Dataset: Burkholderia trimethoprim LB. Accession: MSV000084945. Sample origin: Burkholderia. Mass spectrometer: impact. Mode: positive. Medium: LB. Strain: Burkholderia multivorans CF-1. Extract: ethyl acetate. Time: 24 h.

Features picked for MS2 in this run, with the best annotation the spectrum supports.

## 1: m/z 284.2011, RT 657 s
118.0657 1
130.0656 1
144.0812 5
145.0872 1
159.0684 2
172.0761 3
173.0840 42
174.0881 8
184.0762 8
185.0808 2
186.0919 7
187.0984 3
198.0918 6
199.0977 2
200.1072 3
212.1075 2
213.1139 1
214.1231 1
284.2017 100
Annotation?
The ion is C19H26NO+.
Peaks:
  144.0812 C10H10N+
  172.0761 C11H10NO+
  173.0840 C11H11NO+•
  184.0762 C12H10NO+
  186.0919 C12H12NO+
  198.0918 C13H12NO+
  200.1072 C13H14NO+
  212.1075 C14H14NO+
  284.2017 C19H26NO+ (precursor)

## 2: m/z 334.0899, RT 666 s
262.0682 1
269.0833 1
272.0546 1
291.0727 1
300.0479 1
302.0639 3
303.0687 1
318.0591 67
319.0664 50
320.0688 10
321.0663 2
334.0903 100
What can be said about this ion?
Likely formula C20H15NO2S ([M+H]+, ion C20H16NO2S+).
Peaks:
  302.0639 C19H12NOS+
  318.0591 C19H12NO2S+
  319.0664 C19H13NO2S+•
  334.0903 C20H16NO2S+ (precursor)

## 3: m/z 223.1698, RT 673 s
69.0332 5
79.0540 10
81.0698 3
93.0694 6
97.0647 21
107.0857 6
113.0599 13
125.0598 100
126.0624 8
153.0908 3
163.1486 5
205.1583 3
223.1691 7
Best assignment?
The ion is C14H23O2+.
Peaks:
  69.0332 C4H5O+
  79.0540 C6H7+
  93.0694 C7H9+
  97.0647 C6H9O+
  107.0857 C8H11+
  113.0599 C6H9O2+
  125.0598 C7H9O2+
  163.1486 C12H19+
  223.1691 C14H23O2+ (precursor)

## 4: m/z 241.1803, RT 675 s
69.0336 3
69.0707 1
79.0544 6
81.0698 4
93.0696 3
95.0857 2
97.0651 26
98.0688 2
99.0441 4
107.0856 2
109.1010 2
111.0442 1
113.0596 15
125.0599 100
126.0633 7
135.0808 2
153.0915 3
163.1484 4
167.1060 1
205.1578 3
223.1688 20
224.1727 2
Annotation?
The ion is C14H25O3+.
Peaks:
  79.0544 C6H7+
  97.0651 C6H9O+
  113.0596 C6H9O2+
  125.0599 C7H9O2+
  223.1688 C14H23O2+

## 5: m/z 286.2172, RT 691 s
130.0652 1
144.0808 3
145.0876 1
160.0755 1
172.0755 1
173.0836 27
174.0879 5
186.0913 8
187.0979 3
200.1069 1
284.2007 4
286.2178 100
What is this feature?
The ion is C19H28NO+. Class: Quinolines and derivatives.
Peaks:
  144.0808 C10H10N+
  173.0836 C11H11NO+•
  186.0913 C12H12NO+
  200.1069 C13H14NO+
  286.2178 C19H28NO+ (precursor)

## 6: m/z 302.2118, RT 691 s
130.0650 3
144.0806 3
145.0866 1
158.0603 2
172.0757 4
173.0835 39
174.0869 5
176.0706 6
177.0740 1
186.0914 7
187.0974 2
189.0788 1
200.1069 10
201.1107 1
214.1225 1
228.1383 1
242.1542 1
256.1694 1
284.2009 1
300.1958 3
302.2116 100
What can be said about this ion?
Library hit: CCCCCCCCCc1c(C)c(O)c2ccccc2[n+]1[O-]; C19H27NO2; [M+H]+.
Peaks:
  130.0650 C9H8N+
  144.0806 C10H10N+
  158.0603 C10H8NO+
  172.0757 C11H10NO+
  173.0835 C11H11NO+•
  176.0706 C10H10NO2+ from *c1c(C)c(O)c2ccccc2[n+]1[O-]
  186.0914 C12H12NO+
  200.1069 C13H14NO+
  214.1225 C14H16NO+
  228.1383 C15H18NO+
  242.1542 C16H20NO+
  256.1694 C17H22NO+
  284.2009 C19H26NO+
  302.2116 C19H28NO2+ (precursor)

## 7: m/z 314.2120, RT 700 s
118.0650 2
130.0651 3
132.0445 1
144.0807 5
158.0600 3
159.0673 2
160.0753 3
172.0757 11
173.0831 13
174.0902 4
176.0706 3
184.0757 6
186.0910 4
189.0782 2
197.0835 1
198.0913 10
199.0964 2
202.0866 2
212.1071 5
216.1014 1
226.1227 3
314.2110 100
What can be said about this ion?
Level 4: C20H27NO2 | [M+H]+.
Peaks:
  118.0650 C8H8N+
  130.0651 C9H8N+
  132.0445 C8H6NO+
  144.0807 C10H10N+
  158.0600 C10H8NO+
  159.0673 C10H9NO+•
  160.0753 C10H10NO+
  172.0757 C11H10NO+
  173.0831 C11H11NO+•
  176.0706 C10H10NO2+
  184.0757 C12H10NO+
  186.0910 C12H12NO+
  189.0782 C11H11NO2+•
  197.0835 C13H11NO+•
  198.0913 C13H12NO+
  202.0866 C12H12NO2+
  212.1071 C14H14NO+
  216.1014 C13H14NO2+
  226.1227 C15H16NO+
  314.2110 C20H28NO2+ (precursor)

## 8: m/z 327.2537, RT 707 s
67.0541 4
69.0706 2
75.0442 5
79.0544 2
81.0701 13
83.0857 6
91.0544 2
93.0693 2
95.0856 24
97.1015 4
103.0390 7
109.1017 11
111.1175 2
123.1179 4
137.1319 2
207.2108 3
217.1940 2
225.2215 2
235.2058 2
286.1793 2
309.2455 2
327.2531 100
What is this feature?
Likely formula C19H34O4 ([M+H]+, ion C19H35O4+).
Peaks:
  67.0541 C5H7+
  69.0706 C5H9+
  75.0442 C3H7O2+
  79.0544 C6H7+
  81.0701 C6H9+
  83.0857 C6H11+
  91.0544 C7H7+
  93.0693 C7H9+
  95.0856 C7H11+
  97.1015 C7H13+
  103.0390 C4H7O3+
  109.1017 C8H13+
  111.1175 C8H15+
  137.1319 C10H17+
  207.2108 C15H27+
  225.2215 C15H29O+
  235.2058 C16H27O+
  327.2531 C19H35O4+ (precursor)

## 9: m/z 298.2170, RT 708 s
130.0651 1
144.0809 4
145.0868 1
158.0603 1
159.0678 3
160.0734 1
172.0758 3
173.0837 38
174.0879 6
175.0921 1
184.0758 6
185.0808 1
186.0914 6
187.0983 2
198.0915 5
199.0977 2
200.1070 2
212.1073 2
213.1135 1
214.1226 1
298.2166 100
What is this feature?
Likely formula C20H27NO ([M+H]+, ion C20H28NO+).
Peaks:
  144.0809 C10H10N+
  172.0758 C11H10NO+
  173.0837 C11H11NO+•
  184.0758 C12H10NO+
  186.0914 C12H12NO+
  198.0915 C13H12NO+
  200.1070 C13H14NO+
  212.1073 C14H14NO+
  298.2166 C20H28NO+ (precursor)
Candidates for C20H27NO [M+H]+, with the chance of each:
  0.08 2-dec-2-enyl-3-methyl-1H-quinolin-4-one, CCCCCCCC=CCc1[nH]c2ccccc2c(=O)c1C (in silico)
  0.07 3-ethyl-2-non-2-enyl-1H-quinolin-4-one, CCCCCCC=CCc1[nH]c2ccccc2c(=O)c1CC
  0.04 1,3-dimethyl-2-[(E)-non-2-enyl]quinolin-4-one, CCCCCCC=CCc1c(C)c(=O)c2ccccc2n1C
  0.81 not listed

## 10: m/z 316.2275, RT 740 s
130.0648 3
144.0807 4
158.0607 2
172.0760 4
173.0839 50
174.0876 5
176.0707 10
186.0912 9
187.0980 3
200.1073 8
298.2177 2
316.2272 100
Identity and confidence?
Likely formula C20H29NO2 ([M+H]+, ion C20H30NO2+). Class: Quinolines and derivatives.
Peaks:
  130.0648 C9H8N+
  144.0807 C10H10N+
  158.0607 C10H8NO+
  172.0760 C11H10NO+
  173.0839 C11H11NO+•
  176.0707 C10H10NO2+
  186.0912 C12H12NO+
  200.1073 C13H14NO+
  316.2272 C20H30NO2+ (precursor)
Candidates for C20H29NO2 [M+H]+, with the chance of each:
  0.25 2-decyl-1-hydroxy-3-methylquinolin-4-one, CCCCCCCCCCc1c(C)c(=O)c2ccccc2n1O
  0.07 3-decyl-1-hydroxy-2-methylquinolin-4-one, CCCCCCCCCCc1c(C)n(O)c2ccccc2c1=O
  0.06 1-methoxy-3-methyl-2-nonylquinolin-4-one, CCCCCCCCCc1c(C)c(=O)c2ccccc2n1OC
  0.62 not listed

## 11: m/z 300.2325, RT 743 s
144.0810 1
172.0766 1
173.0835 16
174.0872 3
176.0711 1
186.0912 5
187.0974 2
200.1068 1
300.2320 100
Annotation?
Likely formula C20H29NO ([M+H]+, ion C20H30NO+).
Peaks:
  144.0810 C10H10N+
  173.0835 C11H11NO+•
  186.0912 C12H12NO+
  200.1068 C13H14NO+
  300.2320 C20H30NO+ (precursor)
Candidates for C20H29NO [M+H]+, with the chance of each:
  0.19 2-decyl-3-methyl-1H-quinolin-4-one, CCCCCCCCCCc1[nH]c2ccccc2c(=O)c1C (in silico)
  0.04 2-Undecyl-4(1H)-quinolinone, CCCCCCCCCCCc1cc(=O)c2ccccc2[nH]1
  0.04 CCCCCCCCCCc1cc(OC)c2ccccc2n1
  0.04 2-(6,7-dimethyloctyl)-3-methyl-1H-quinolin-4-one, Cc1c(CCCCCC(C)C(C)C)[nH]c2ccccc2c1=O
  0.03 1-methyl-2-n-decylquinolin-4(1h)-one, CCCCCCCCCCc1cc(=O)c2ccccc2n1C
  0.66 not listed

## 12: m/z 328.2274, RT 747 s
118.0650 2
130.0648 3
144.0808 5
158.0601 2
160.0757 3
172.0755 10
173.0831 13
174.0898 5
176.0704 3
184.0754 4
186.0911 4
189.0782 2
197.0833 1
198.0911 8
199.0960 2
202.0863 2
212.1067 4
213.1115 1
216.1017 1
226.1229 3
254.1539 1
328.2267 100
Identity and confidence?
Best formula C21H29NO2 as [M+H]+; not identified further.
Peaks:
  118.0650 C8H8N+
  130.0648 C9H8N+
  144.0808 C10H10N+
  158.0601 C10H8NO+
  160.0757 C10H10NO+
  172.0755 C11H10NO+
  173.0831 C11H11NO+•
  176.0704 C10H10NO2+
  184.0754 C12H10NO+
  186.0911 C12H12NO+
  189.0782 C11H11NO2+•
  197.0833 C13H11NO+•
  198.0911 C13H12NO+
  202.0863 C12H12NO2+
  212.1067 C14H14NO+
  216.1017 C13H14NO2+
  226.1229 C15H16NO+
  254.1539 C17H20NO+
  328.2267 C21H30NO2+ (precursor)

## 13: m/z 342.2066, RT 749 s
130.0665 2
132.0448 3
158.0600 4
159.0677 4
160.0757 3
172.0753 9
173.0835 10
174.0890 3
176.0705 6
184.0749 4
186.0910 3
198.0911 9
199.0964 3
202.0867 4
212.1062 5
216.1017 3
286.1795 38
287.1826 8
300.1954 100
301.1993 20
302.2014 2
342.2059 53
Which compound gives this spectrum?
The ion is C21H28NO3+. Class: Quinolines and derivatives.
Peaks:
  158.0600 C10H8NO+
  172.0753 C11H10NO+
  176.0705 C10H10NO2+
  184.0749 C12H10NO+
  198.0911 C13H12NO+
  202.0867 C12H12NO2+
  212.1062 C14H14NO+
  286.1795 C18H24NO2+
  300.1954 C19H26NO2+
  342.2059 C21H28NO3+ (precursor)

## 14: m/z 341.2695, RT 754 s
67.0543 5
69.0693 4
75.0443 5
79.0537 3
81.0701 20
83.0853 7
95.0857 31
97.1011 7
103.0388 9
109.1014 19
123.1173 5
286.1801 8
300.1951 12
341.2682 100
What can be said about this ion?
The ion is C20H37O4+.
Peaks:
  67.0543 C5H7+
  69.0693 C5H9+
  75.0443 C3H7O2+
  79.0537 C6H7+
  81.0701 C6H9+
  83.0853 C6H11+
  95.0857 C7H11+
  97.1011 C7H13+
  103.0388 C4H7O3+
  109.1014 C8H13+
  123.1173 C9H15+
  341.2682 C20H37O4+ (precursor)
Candidates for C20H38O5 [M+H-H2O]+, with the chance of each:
  0.07 (2-formyloxy-3-hydroxypropyl) hexadecanoate, CCCCCCCCCCCCCCCC(=O)OCC(CO)OC=O
  0.03 (3-formyloxy-2-hydroxypropyl) hexadecanoate, CCCCCCCCCCCCCCCC(=O)OCC(O)COC=O
  0.90 not listed

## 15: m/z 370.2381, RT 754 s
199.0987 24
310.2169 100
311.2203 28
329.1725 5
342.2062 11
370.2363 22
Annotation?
The ion is C23H32NO3+.
Peaks:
  199.0987 C13H13NO+•
  310.2169 C21H28NO+
  342.2062 C21H28NO3+
  370.2363 C23H32NO3+ (precursor)
Candidates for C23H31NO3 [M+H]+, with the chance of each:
  0.13 Norgestimate, C#CC1(OC(C)=O)CCC2C3CCC4=CC(=NO)CCC4C3CCC21CC
  0.87 not listed

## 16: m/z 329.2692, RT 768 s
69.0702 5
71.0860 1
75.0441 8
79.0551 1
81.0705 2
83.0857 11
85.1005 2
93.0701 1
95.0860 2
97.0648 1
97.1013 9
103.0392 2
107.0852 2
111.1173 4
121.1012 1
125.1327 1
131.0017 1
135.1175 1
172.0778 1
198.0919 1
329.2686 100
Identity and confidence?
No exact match. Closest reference: Avocadyne Acetate, C#CCCCCCCCCCCCC(O)CC(O)COC(C)=O ([M+H]+ 327.2530), shifted by +2.0157 (+H2). (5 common, 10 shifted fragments) That gives C19H36O4 ([M+H]+). The scaffold is a hypothesis.
Peaks:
  69.0702 C5H9+
  71.0860 C5H11+
  79.0551 C6H7+
  81.0705 C6H9+
  83.0857 C6H11+
  85.1005 C6H13+
  93.0701 C7H9+
  95.0860 C7H11+
  97.0648 C6H9O+
  97.1013 C7H13+
  103.0392 C4H7O3+
  107.0852 C8H11+
  111.1173 C8H15+
  121.1012 C9H13+
  125.1327 C9H17+
  135.1175 C10H15+
  329.2686 C19H37O4+ (precursor)

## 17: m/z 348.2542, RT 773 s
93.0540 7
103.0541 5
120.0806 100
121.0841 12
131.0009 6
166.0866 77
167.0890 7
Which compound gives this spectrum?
The ion is C21H34NO3+.
Peaks:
  93.0540 C3H9O3+
  103.0541 C8H7+
  120.0806 C8H10N+
  166.0866 C9H12NO2+

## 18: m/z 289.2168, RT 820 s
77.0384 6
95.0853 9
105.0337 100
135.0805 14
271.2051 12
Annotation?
Likely formula C19H28O2 ([M+H]+, ion C19H29O2+).
Peaks:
  77.0384 C6H5+
  95.0853 C7H11+
  105.0337 C7H5O+
  135.0805 C9H11O+
  271.2051 C19H27O+
Candidates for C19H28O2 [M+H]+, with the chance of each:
  0.10 2-methyl-1-phenyldodecane-1,3-dione, CCCCCCCCCC(=O)C(C)C(=O)c1ccccc1
  0.90 not listed

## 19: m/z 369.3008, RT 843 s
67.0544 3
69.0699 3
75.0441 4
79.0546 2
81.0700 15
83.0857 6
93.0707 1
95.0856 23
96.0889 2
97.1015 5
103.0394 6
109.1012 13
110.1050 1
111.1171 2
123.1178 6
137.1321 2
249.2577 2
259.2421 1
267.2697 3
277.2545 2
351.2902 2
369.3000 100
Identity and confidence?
The ion is C22H41O4+.
Peaks:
  67.0544 C5H7+
  69.0699 C5H9+
  75.0441 C3H7O2+
  79.0546 C6H7+
  81.0700 C6H9+
  83.0857 C6H11+
  93.0707 C7H9+
  95.0856 C7H11+
  97.1015 C7H13+
  103.0394 C4H7O3+
  109.1012 C8H13+
  111.1171 C8H15+
  123.1178 C9H15+
  137.1321 C10H17+
  249.2577 C18H33+
  259.2421 C19H31+
  351.2902 C22H39O3+
  369.3000 C22H41O4+ (precursor)

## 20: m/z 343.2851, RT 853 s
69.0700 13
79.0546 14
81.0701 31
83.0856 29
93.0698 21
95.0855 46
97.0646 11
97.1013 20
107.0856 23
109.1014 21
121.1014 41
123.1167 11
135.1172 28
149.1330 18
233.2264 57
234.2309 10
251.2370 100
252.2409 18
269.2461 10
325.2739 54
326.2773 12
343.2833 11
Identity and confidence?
Lipid MG 17:1 (C20H38O4, [M+H]+); chains and positions are not fixed.
Peaks:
  69.0700 C5H9+
  79.0546 C6H7+
  81.0701 C6H9+
  83.0856 C6H11+
  93.0698 C7H9+
  95.0855 C7H11+
  97.0646 C6H9O+
  97.1013 C7H13+
  107.0856 C8H11+
  109.1014 C8H13+
  121.1014 C9H13+
  123.1167 C9H15+
  135.1172 C10H15+
  149.1330 C11H17+
  233.2264 C17H29+
  251.2370 C17H31O+
  325.2739 C20H37O3+
  343.2833 C20H39O4+ (precursor)
